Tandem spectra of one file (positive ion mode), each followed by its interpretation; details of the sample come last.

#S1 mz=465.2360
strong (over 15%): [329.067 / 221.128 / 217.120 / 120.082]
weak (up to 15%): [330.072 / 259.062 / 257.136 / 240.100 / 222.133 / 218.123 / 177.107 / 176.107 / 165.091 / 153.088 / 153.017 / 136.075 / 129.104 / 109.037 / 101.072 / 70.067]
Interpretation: Fragments: 221.128 C12H17N2O2+, 217.120 C9H17N2O4+. Likely formula C22H32N4O7 ([M+H]+, ion C22H33N4O7+). Estimated probability 0.95. Retention time: 3.1 min.
Ranked candidates for C22H32N4O7 [M+H]+: 17% CC(O)C(NC(=O)C1CCCN1C(=O)C(NC(=O)C(N)Cc1ccccc1)C(C)O)C(=O)O (in silico); 3% CC(O)C(N)C(=O)NC(Cc1ccccc1)C(=O)N1CCCC1C(=O)NC(C(=O)O)C(C)O (in silico); 80% none of these

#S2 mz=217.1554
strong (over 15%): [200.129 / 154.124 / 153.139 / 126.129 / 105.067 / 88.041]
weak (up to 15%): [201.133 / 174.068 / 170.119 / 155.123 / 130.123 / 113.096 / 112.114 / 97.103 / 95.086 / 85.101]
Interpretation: Main product ions: 200.129 C10H18NO3+, 154.124 C9H16NO+, 153.139 C9H17N2+. Likely formula C10H20N2O3 ([M+H]+, ion C10H21N2O3+). Estimated probability 0.91. Retention time: 3.2 min.
Ranked candidates for C10H20N2O3 [M+H]+: 44% 3-amino-2-(heptanoylamino)propanoic acid, CCCCCCC(=O)NC(CN)C(=O)O; 56% none of these

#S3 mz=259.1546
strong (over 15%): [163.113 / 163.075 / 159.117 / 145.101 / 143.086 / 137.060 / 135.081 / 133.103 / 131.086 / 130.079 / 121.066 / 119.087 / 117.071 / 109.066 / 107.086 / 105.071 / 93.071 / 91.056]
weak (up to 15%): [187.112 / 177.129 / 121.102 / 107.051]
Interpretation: Peaks explained: 145.101 C11H13+, 135.081 C9H11O+, 131.086 C10H11+, 121.066 C8H9O+, 117.071 C9H9+, 105.071 C8H9+. Likely formula C13H22O5 ([M+H]+, ion C13H23O5+). Estimated probability 0.75. Retention time: 3.2 min.

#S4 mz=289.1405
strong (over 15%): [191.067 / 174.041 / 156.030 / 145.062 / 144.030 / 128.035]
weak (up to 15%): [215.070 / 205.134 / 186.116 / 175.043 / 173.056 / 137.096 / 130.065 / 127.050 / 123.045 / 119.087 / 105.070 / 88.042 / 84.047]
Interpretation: Fragments: 174.041 C6H8NO5+, 156.030 C6H6NO4+, 144.030 C5H6NO4+, 128.035 C5H6NO3+. Likely formula C12H20N2O6 ([M+H]+, ion C12H21N2O6+). Class: Carboxylic acids and derivatives. Estimated probability 0.93. Retention time: 3.1 min.

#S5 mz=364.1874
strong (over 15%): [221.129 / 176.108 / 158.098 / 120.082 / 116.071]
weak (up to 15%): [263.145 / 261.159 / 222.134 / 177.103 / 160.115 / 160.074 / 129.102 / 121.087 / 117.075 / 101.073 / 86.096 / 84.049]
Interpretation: Fragments: 221.129 C12H17N2O2+, 120.082 C8H10N+. Likely formula C18H25N3O5 ([M+H]+, ion C18H26N3O5+). Class: Carboxylic acids and derivatives. Estimated probability 0.95. Retention time: 3.1 min.
Ranked candidates for C18H25N3O5 [M+H]+: 53% Phe-Thr-Pro, CC(O)C(NC(=O)C(N)Cc1ccccc1)C(=O)N1CCCC1C(=O)O; 11% Thr-Phe-Pro, CC(O)C(N)C(=O)NC(Cc1ccccc1)C(=O)N1CCCC1C(=O)O; 36% none of these

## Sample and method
Source given for the study: food metagenome
Mass spectrometer: maXis
This injection: method: C18 reverse phase UHPLC, ESI positive, Bruker maXis impact HD; material: Mung_beans_NS_as_to_fat_added_in_cooking; extract: ethanol-water (19:1); setting: solid material, frozen; food category: food_source_plant
Dataset: GFOP - Food - Beverage - Data set 1
Tags: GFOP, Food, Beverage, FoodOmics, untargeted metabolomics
